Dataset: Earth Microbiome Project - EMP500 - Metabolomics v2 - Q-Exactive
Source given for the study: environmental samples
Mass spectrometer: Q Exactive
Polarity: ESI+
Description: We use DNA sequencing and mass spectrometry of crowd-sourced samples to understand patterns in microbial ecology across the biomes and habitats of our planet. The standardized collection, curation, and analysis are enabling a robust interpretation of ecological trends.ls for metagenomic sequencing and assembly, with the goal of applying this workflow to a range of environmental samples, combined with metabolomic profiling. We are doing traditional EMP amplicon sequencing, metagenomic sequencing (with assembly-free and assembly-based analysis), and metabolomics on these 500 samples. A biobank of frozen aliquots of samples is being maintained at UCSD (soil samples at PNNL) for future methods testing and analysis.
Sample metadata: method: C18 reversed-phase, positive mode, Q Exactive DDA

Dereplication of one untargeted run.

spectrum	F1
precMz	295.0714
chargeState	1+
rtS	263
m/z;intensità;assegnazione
66.991;2.0;
81.070;3.6;
83.086;2.3;
107.085;2.6;
113.131;2.0;
119.086;1.9;
121.100;1.9;
131.085;2.1;
133.101;2.9;
144.834;1.9;
155.140;1.7;
193.076;6.0;C13H9N2+
221.071;34.3;C14H9N2O+ loss of C2H2O3
231.091;2.7;
249.066;63.9;C15H9N2O2+ loss of CH2O2
260.788;2.1;
267.073;11.3;
277.217;5.7;
281.056;100.0;C15H9N2O4+ loss of CH2
295.071;75.4;C16H11N2O4+ (precursor)
END
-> Ion formula C16H11N2O4+; adduct and structure open. Confidence 0.99.

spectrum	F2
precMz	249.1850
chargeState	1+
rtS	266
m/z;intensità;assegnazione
69.070;6.8;C5H9+
81.070;20.6;C6H9+
93.070;17.9;C7H9+
95.086;17.9;C7H11+
105.070;9.2;C8H9+
107.085;20.2;C8H11+
109.101;11.4;C8H13+
119.085;10.5;C9H11+
121.101;13.2;C9H13+
133.101;19.8;C10H13+
137.096;8.1;C9H13O+
147.117;10.0;C11H15+
149.133;17.7;C11H17+
151.112;13.8;C10H15O+ loss of C6H10O
157.101;10.1;
161.132;6.4;C12H17+ loss of C4H8O2
175.112;6.8;C12H15O+ loss of C4H10O
189.164;39.3;C14H21+ loss of C2H4O2
203.179;10.4;C15H23+ loss of CH2O2
213.164;26.7;C16H21+ loss of 2 H2O
231.174;56.1;C16H23O+ loss of H2O
249.185;100.0;C16H25O2+ (precursor)
END
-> Level 3: related to the [M+H]+ ion of 1-methyl-4-(6-methylhept-5-en-2-yl)-2,3-dioxabicyclo[2.2.2]oct-5-ene, CC(C)=CCCC(C)C12C=CC(C)(CC1)OO2, with +C (+12.0000 Da). (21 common, 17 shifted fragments) So [M+H]+ of C16H24O2. Treat the relationship as a lead only.

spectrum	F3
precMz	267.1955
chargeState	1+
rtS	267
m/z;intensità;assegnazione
55.055;21.3;C4H7+
69.070;36.4;C5H9+
81.070;56.0;C6H9+
83.086;32.4;C6H11+
93.070;26.0;C7H9+
95.086;77.2;C7H11+
97.101;24.5;C7H13+
107.086;30.8;C8H11+
109.101;54.5;C8H13+
119.085;22.8;C9H11+
121.101;23.5;C9H13+
123.117;38.7;C9H15+
133.101;39.4;C10H13+
137.096;24.0;C9H13O+
147.117;31.2;C11H15+
149.133;21.8;C11H17+
151.112;36.2;C10H15O+
189.163;37.5;C14H21+ loss of C2H6O3
203.180;33.4;C15H23+ loss of CH2O2 + H2O
213.164;60.4;C16H21+ loss of 3 H2O
231.174;100.0;C16H23O+ loss of 2 H2O
249.185;69.9;C16H25O2+ loss of H2O
END
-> C16H27O3+; most likely C16H26O3 as [M+H]+. No structure assigned. Confidence 0.91.

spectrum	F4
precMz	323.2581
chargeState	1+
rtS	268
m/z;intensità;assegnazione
55.055;13.2;C4H7+
69.070;27.3;C5H9+
81.070;33.8;C6H9+
83.086;17.7;C6H11+
95.086;54.9;C7H11+
97.101;20.8;C7H13+
101.060;81.6;C5H9O2+
107.086;15.0;C8H11+
109.101;77.0;C8H13+
121.101;23.9;C9H13+
123.117;100.0;C9H15+
125.096;12.1;C8H13O+
129.055;71.5;C6H9O3+
135.117;33.3;C10H15+
149.133;21.1;C11H17+
153.091;24.0;C9H13O2+
179.178;17.1;
181.122;17.6;C11H17O2+
195.138;23.3;C12H19O2+
209.154;12.8;C13H21O2+
223.169;15.4;C14H23O2+
305.247;39.4;C20H33O2+ loss of H2O
END
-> Ion formula C20H35O3+; adduct and structure open. Confidence 0.99.

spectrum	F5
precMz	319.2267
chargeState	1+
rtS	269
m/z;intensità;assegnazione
69.034;11.0;C4H5O+
69.070;11.0;C5H9+
81.070;13.4;C6H9+
93.070;10.0;C7H9+
95.086;22.1;C7H11+
107.086;13.1;C8H11+
109.101;17.4;C8H13+
121.101;10.5;C9H13+
123.080;11.3;C8H11O+
127.075;35.0;C7H11O2+
135.117;14.9;C10H15+
137.096;25.3;C9H13O+
149.132;13.4;C11H17+
153.091;11.0;C9H13O2+
159.117;19.4;C12H15+
175.148;15.2;C13H19+
193.122;11.1;C12H17O2+
193.159;31.5;C13H21O+
277.216;28.7;C18H29O2+ loss of C2H2O
283.206;11.2;C20H27O+ loss of 2 H2O
301.217;18.1;C20H29O2+ loss of H2O
319.226;100.0;C20H31O3+ (precursor)
END
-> Ion formula C20H31O3+; adduct and structure open. Confidence 0.99.

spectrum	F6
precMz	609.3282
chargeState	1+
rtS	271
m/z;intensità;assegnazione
108.081;9.4;C7H10N+
130.059;3.1;
148.076;29.5;C9H10NO+
150.091;20.4;C9H12NO+
166.086;100.0;C9H12NO2+
168.102;72.3;C9H14NO2+
218.935;2.2;
230.889;2.1;
273.159;8.3;C16H21N2O2+
275.175;11.6;C16H23N2O2+
291.170;28.1;C16H23N2O3+
293.186;33.7;C16H25N2O3+
307.921;2.4;
319.688;2.4;
336.004;2.4;
354.039;2.5;
385.712;2.7;
394.310;2.8;
421.979;2.7;
499.044;2.7;
END
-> Ion formula C33H45N4O7+; adduct and structure open. Class: Tetrapyrroles and derivatives. Confidence 0.96.

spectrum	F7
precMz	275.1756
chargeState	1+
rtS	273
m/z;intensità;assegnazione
55.055;4.3;C4H7+
81.070;5.1;C6H9+
83.086;7.9;C6H11+
96.076;3.2;
108.081;7.3;C7H10N+
119.085;5.0;C9H11+
126.091;9.7;C7H12NO+
133.102;3.9;
147.117;4.3;C11H15+
150.091;100.0;C9H12NO+
159.115;3.4;
204.131;3.3;
233.165;7.6;C14H21N2O+ loss of C2H2O
257.192;3.9;
275.173;11.8;C16H23N2O2+ (precursor)
END
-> Tentative composition C16H23N2O2+. Confidence 0.73.

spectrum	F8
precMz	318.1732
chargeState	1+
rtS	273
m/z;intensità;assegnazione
58.018;3.1;
162.799;4.1;
186.131;4.5;C10H20NS+
212.147;42.5;C12H22NS+
258.153;100.0;C13H24NO2S+ loss of C2H4O2
263.908;4.1;
272.168;22.8;C14H26NO2S+ loss of CH2O2
315.140;3.9;
318.175;25.4;C15H28NO4S+ (precursor)
END
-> C15H28NO4S+; most likely C15H27NO4S as [M+H]+. No structure assigned. Class: Carboxylic acids and derivatives. Confidence 0.81.

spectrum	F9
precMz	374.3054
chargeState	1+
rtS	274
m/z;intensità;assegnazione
81.070;10.8;C6H9+
93.070;5.7;C7H9+
95.085;12.2;C7H11+
105.070;4.2;C8H9+
107.085;10.0;C8H11+
109.101;8.6;C8H13+
119.085;4.5;C9H11+
121.101;8.6;C9H13+
133.101;6.5;C10H13+
135.117;10.8;C10H15+
147.117;8.4;C11H15+
149.132;9.2;C11H17+
161.132;8.5;C12H17+
163.148;7.8;C12H19+
175.148;5.9;C13H19+
195.138;4.7;C12H19O2+
215.179;7.5;C16H23+
221.154;5.1;C14H21O2+
247.169;6.3;C16H23O2+
275.201;4.4;C18H27O2+ loss of C6H13N
357.279;28.7;C24H37O2+ loss of NH3
374.305;100.0;C24H40NO2+ (precursor)
END
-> Ion formula C24H40NO2+; adduct and structure open. Class: Steroids and steroid derivatives. Confidence 1.00.

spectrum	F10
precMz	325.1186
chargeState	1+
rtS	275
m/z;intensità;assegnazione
55.055;2.5;
69.070;6.5;C5H9+
81.070;7.3;C6H9+
93.069;2.8;
95.085;13.1;C7H11+
107.086;4.5;C8H11+
109.101;4.1;
119.121;2.8;
121.102;3.6;
145.101;3.3;
151.148;5.0;
227.867;3.5;
237.102;100.0;C15H13N2O+ loss of C3H4O3
265.097;15.0;C16H13N2O2+ loss of C2H4O2
266.069;3.8;
294.064;12.5;
297.123;10.0;C17H17N2O3+ loss of CO
325.115;13.1;C18H17N2O4+ (precursor)
END
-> Tentative composition C18H17N2O4+. Confidence 0.55.

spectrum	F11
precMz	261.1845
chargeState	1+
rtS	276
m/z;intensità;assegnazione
81.070;11.6;C6H9+
93.070;15.1;C7H9+
95.085;13.1;C7H11+
97.065;10.0;C6H9O+
105.070;12.6;C8H9+
107.086;14.3;C8H11+
119.086;19.6;C9H11+
121.101;11.0;C9H13+
133.101;16.6;C10H13+
145.101;19.9;C11H13+
147.080;9.2;C10H11O+
147.117;32.5;C11H15+
149.096;10.2;C10H13O+
159.116;9.6;C12H15+
161.132;8.9;C12H17+
163.112;8.6;C11H15O+ loss of C6H10O
183.117;8.1;C14H15+ loss of C3H10O2
201.163;12.6;C15H21+ loss of C2H4O2
215.180;9.4;C16H23+ loss of CH2O2
225.164;30.5;C17H21+ loss of 2 H2O
243.174;32.6;C17H23O+ loss of H2O
261.185;100.0;C17H25O2+ (precursor)
END
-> Ion formula C17H25O2+; adduct and structure open. Confidence 0.99.

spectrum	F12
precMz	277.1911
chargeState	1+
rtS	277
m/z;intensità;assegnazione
55.055;3.3;
83.086;8.3;C6H11+
96.081;2.3;
107.085;1.2;
124.112;23.2;C8H14N+
126.091;10.7;C7H12NO+
152.107;100.0;C9H14NO+
249.196;2.5;
277.191;5.5;C16H25N2O2+ (precursor)
END
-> Tentative composition C16H25N2O2+. Confidence 0.51.

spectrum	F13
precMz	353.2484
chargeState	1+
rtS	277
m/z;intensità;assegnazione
83.086;10.5;C6H11+
95.085;15.4;C7H11+
143.085;29.6;C11H11+
145.101;14.7;C11H13+
157.101;16.3;C12H13+
171.117;9.7;C13H15+
183.117;16.4;C14H15+
185.133;9.4;C14H17+
197.133;10.4;C15H17+
209.133;11.4;C16H17+
225.163;22.2;C17H21+
227.144;11.2;C16H19O+
235.148;64.3;C18H19+
243.139;9.4;
245.153;22.0;C16H21O2+
253.159;49.6;C18H21O+
271.169;67.9;C18H23O2+ loss of C6H10
285.185;17.4;C19H25O2+ loss of C5H8
297.185;26.7;C20H25O2+ loss of C4H8
317.227;34.7;C24H29+ loss of 2 H2O
335.237;48.9;C24H31O+ loss of H2O
353.249;100.0;C24H33O2+ (precursor)
END
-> Ion formula C24H33O2+; adduct and structure open. Class: Steroids and steroid derivatives. Confidence 0.99.

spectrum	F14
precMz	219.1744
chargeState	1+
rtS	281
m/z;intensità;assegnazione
91.054;1.4;C7H7+
93.070;1.7;C7H9+
95.085;1.9;C7H11+
105.070;1.4;C8H9+
107.085;2.8;C8H11+
119.086;2.7;C9H11+
121.101;4.2;C9H13+ loss of C6H10O
123.080;1.4;C8H11O+ loss of C7H12
131.085;2.2;C10H11+ loss of C5H12O
133.101;1.3;C10H13+ loss of C5H10O
135.080;2.3;C9H11O+ loss of C6H12
145.101;1.7;C11H13+ loss of C4H10O
149.096;1.6;C10H13O+ loss of C5H10
159.117;3.3;C12H15+ loss of C3H8O
161.096;1.9;C11H13O+ loss of C4H10
163.148;2.0;C12H19+ loss of C3H4O
173.133;3.9;C13H17+ loss of C2H6O
183.117;1.8;
191.143;5.8;C13H19O+ loss of C2H4
201.127;3.3;
203.143;16.2;C14H19O+ loss of CH4
219.174;100.0;C15H23O+ (precursor)
END
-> Ion formula C15H23O+; adduct and structure open. Confidence 1.00.

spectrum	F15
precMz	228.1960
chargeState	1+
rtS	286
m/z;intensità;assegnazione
55.055;17.4;C4H7+
67.055;31.0;C5H7+
69.070;20.3;C5H9+
81.070;46.1;C6H9+
83.086;42.7;C6H11+
93.070;11.5;C7H9+
95.086;100.0;C7H11+
97.065;9.9;C6H9O+
97.101;30.1;C7H13+
107.086;8.8;C8H11+
109.101;66.2;C8H13+
111.080;10.8;C7H11O+
119.085;19.2;C9H11+
133.101;21.3;C10H13+ loss of C3H13NO2
147.117;15.1;C11H15+ loss of C2H11NO2
149.133;7.8;C11H17+ loss of C2H9NO2
151.148;7.5;C11H19+ loss of C2H7NO2
175.148;58.3;C13H19+ loss of 2 H2O + NH3
193.159;24.4;C13H21O+ loss of H2O + NH3
210.185;14.3;C13H24NO+ loss of H2O
211.170;9.0;C13H23O2+ loss of NH3
228.200;11.7;
END
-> Ion formula C13H26NO2+; adduct and structure open. Class: Fatty Acyls. Confidence 1.00.

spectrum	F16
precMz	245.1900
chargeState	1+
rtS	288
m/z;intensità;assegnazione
69.034;5.3;C4H5O+
81.070;8.9;C6H9+
105.070;11.7;C8H9+
107.085;6.1;C8H11+
119.085;10.0;C9H11+
131.085;9.6;C10H11+
133.101;13.7;C10H13+
143.085;8.6;C11H11+
145.101;9.2;C11H13+
147.117;20.8;C11H15+ loss of C6H10O
157.101;7.1;C12H13+ loss of C5H12O
171.117;7.4;C13H15+ loss of C4H10O
175.111;5.9;C12H15O+ loss of C5H10
177.127;5.4;C12H17O+ loss of C5H8
185.133;8.9;C14H17+ loss of C3H8O
187.148;5.4;C14H19+ loss of C3H6O
189.127;4.9;C13H17O+ loss of C4H8
189.164;7.4;C14H21+ loss of C3H4O
199.148;6.5;C15H19+ loss of C2H6O
227.143;9.4;
227.179;24.9;C17H23+ loss of H2O
245.190;100.0;C17H25O+ (precursor)
END
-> Ion formula C17H25O+; adduct and structure open. Class: Fatty Acyls. Confidence 0.99.

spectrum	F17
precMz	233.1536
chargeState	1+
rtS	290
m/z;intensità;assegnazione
51.943;2.9;
53.943;2.8;
81.070;4.4;C6H9+
95.085;5.0;C7H11+
105.070;4.3;C8H9+
107.085;5.6;C8H11+
119.085;6.3;C9H11+
121.065;6.4;C8H9O+
131.086;7.2;C10H11+
133.100;4.1;
135.081;7.1;C9H11O+ loss of C6H10O
145.101;5.3;C11H13+ loss of C4H8O2
149.096;5.1;C10H13O+ loss of C5H8O
149.133;4.5;C11H17+ loss of C4H4O2
173.133;17.4;C13H17+ loss of C2H4O2
184.177;4.3;
187.111;4.1;C13H15O+ loss of C2H6O
187.148;6.6;C14H19+ loss of CH2O2
211.168;3.7;
215.143;10.1;C15H19O+ loss of H2O
233.154;100.0;C15H21O2+ (precursor)
END
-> Ion formula C15H21O2+; adduct and structure open. Confidence 0.99.

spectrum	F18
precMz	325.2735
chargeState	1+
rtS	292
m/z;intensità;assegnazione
55.055;13.6;
67.055;15.5;C5H7+
69.070;25.4;
81.070;100.0;C6H9+
83.086;26.3;C6H11+
93.070;13.5;C7H9+
95.086;88.5;C7H11+
97.101;30.3;C7H13+
107.085;26.3;C8H11+
109.101;65.0;C8H13+
111.117;19.2;C8H15+
121.101;27.8;C9H13+
123.117;51.1;C9H15+
135.117;18.9;C10H15+
137.132;19.8;C10H17+
149.132;25.8;C11H17+
161.133;13.1;C12H17+
175.148;12.4;C13H19+
191.179;10.2;C14H23+
237.102;31.1;
289.253;12.4;C20H33O+ loss of 2 H2O
307.263;31.1;C20H35O2+ loss of H2O
END
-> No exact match. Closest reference: FA 20:2 ([M+H]+ 309.2788), shifted by +15.9949 (+O). (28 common, 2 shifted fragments) Likely C20H36O3, observed as [M+H]+. Suggests an extra oxygen (hydroxylated or oxidized form). The formula is firmer than the structure.

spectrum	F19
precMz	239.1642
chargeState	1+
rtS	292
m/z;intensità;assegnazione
69.070;8.2;C5H9+
81.070;21.5;C6H9+
85.065;9.6;C5H9O+
93.070;8.5;C7H9+
95.086;26.0;C7H11+
97.065;8.1;C6H9O+
109.065;43.6;C7H9O+
109.101;9.4;C8H13+
119.085;46.3;C9H11+
123.080;9.1;C8H11O+
133.101;9.1;C10H13+
137.096;22.8;C9H13O+
147.116;10.3;C11H15+ loss of C3H8O3
161.132;24.7;C12H17+ loss of C2H6O3
163.112;9.4;C11H15O+ loss of C3H8O2
175.148;50.3;C13H19+ loss of CH2O2 + H2O
179.143;13.4;C12H19O+ loss of C2H4O2
185.133;25.8;C14H17+ loss of 3 H2O
193.158;27.5;C13H21O+ loss of CH2O2
203.143;28.2;C14H19O+ loss of 2 H2O
221.154;100.0;C14H21O2+ loss of H2O
239.164;19.0;C14H23O3+ (precursor)
END
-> Ion formula C14H23O3+; adduct and structure open. Confidence 1.00.

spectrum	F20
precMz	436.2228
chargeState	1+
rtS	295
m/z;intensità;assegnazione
55.055;3.7;
83.086;6.3;C6H11+
95.058;1.2;
120.081;2.0;
126.091;7.7;C7H12NO+
179.094;6.7;
183.046;1.3;
232.903;1.5;
238.110;1.8;
239.118;4.1;C15H15N2O+
251.118;100.0;C16H15N2O+
265.132;2.7;
293.128;3.9;
311.139;97.4;C18H19N2O3+
376.202;11.2;C23H26N3O2+ loss of C2H4O2
436.224;10.1;C25H30N3O4+ (precursor)
END
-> C25H30N3O4+; most likely C25H29N3O4 as [M+H]+. No structure assigned. Confidence 0.70.

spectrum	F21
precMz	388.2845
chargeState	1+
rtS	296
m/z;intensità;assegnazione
95.085;4.0;C7H11+
105.070;3.2;
107.086;4.6;C8H11+
119.086;4.4;C9H11+
133.102;5.8;C10H13+
145.101;18.8;C11H13+
147.117;47.8;C11H15+
159.117;5.1;C12H15+
161.132;8.5;C12H17+
165.127;8.9;C11H17O+
197.132;4.9;C15H17+
199.148;6.9;C15H19+
211.148;6.2;C16H19+
213.163;7.0;C16H21+
229.159;3.9;
243.138;3.9;
307.242;15.6;C23H31+ loss of CH7NO3
325.253;100.0;C23H33O+ loss of CH5NO2
335.237;12.1;C24H31O+ loss of 2 H2O + NH3
353.248;25.9;C24H33O2+ loss of H2O + NH3
371.258;61.0;C24H35O3+ loss of NH3
388.286;18.6;C24H38NO3+ (precursor)
END
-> Ion formula C24H38NO3+; adduct and structure open. Class: Steroids and steroid derivatives. Confidence 1.00.

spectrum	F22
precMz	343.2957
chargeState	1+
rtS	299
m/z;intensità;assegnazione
67.055;4.3;C5H7+
79.054;4.5;C6H7+
81.070;9.7;C6H9+
93.070;8.2;C7H9+
95.086;8.0;C7H11+
98.060;5.1;C5H8NO+
107.086;6.1;C8H11+
109.101;8.6;C8H13+
117.070;7.8;C9H9+
118.091;5.0;
121.101;4.8;C9H13+
123.081;4.8;C8H11O+
131.086;8.1;C10H11+
149.133;4.7;C11H17+
159.117;5.2;C12H15+
173.133;7.6;C13H17+
175.112;6.2;C12H15O+
187.112;5.0;C13H15O+
199.148;5.1;
240.232;100.0;C15H30NO+
283.210;4.4;
325.217;11.6;
END
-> Ion formula C19H39N2O3+; adduct and structure open. Confidence 1.00.

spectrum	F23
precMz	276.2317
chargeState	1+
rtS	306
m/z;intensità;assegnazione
69.070;18.4;C5H9+
81.070;30.0;C6H9+
93.070;32.6;C7H9+
95.086;24.0;C7H11+
105.070;27.9;C8H9+
107.086;25.5;C8H11+
119.086;34.7;C9H11+
121.101;31.0;C9H13+
133.101;32.3;C10H13+
135.117;27.5;C10H15+
147.117;40.7;C11H15+
149.133;26.1;C11H17+
161.133;59.9;C12H17+
163.148;21.2;C12H19+
171.117;33.2;
175.148;78.0;C13H19+
185.133;21.7;
217.195;47.8;C16H25+ loss of C2H5NO
231.211;20.2;C17H27+ loss of CH3NO
241.196;45.1;C18H25+ loss of H2O + NH3
259.206;100.0;C18H27O+ loss of NH3
276.233;72.1;C18H30NO+ (precursor)
END
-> Ion formula C18H30NO+; adduct and structure open. Confidence 0.98.

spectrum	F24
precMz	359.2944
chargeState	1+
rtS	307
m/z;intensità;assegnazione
67.055;19.0;C5H7+
81.070;55.1;C6H9+
83.086;15.7;C6H11+
93.070;21.1;C7H9+
95.086;62.4;C7H11+
107.086;34.2;C8H11+
109.101;41.9;C8H13+
119.086;14.1;C9H11+
121.101;54.2;C9H13+
123.117;14.7;C9H15+
133.101;17.4;C10H13+
135.117;76.1;C10H15+
147.116;19.7;C11H15+
149.133;53.1;C11H17+
161.132;14.8;C12H17+
163.148;28.0;C12H19+
177.128;16.7;C12H17O+
181.122;15.5;C11H17O2+
189.164;14.5;C14H21+
195.138;23.1;C12H19O2+
323.237;14.9;
359.294;100.0;C24H39O2+ (precursor)
END
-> Ion formula C24H39O2+; adduct and structure open. Class: Steroids and steroid derivatives. Confidence 1.00.

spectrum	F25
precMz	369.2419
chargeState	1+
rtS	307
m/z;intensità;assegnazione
95.086;14.2;C7H11+
97.065;23.1;C6H9O+
107.085;11.8;C8H11+
109.065;20.2;C7H9O+
119.086;13.6;C9H11+
145.101;24.2;C11H13+
157.101;13.9;C12H13+
159.117;9.1;C12H15+
161.132;9.1;C12H17+
163.112;9.6;C11H15O+
183.117;7.5;C14H15+
185.132;7.9;C14H17+
197.132;10.8;C15H17+
199.148;25.7;C15H19+
209.132;12.0;C16H17+
211.147;8.9;C16H19+
227.179;9.5;C17H23+
305.225;16.9;
323.237;100.0;C23H31O+ loss of CH2O2
333.220;8.3;C24H29O+ loss of 2 H2O
351.231;24.8;C24H31O2+ loss of H2O
369.243;65.6;C24H33O3+ (precursor)
END
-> Ion formula C24H33O3+; adduct and structure open. Class: Steroids and steroid derivatives. Confidence 1.00.
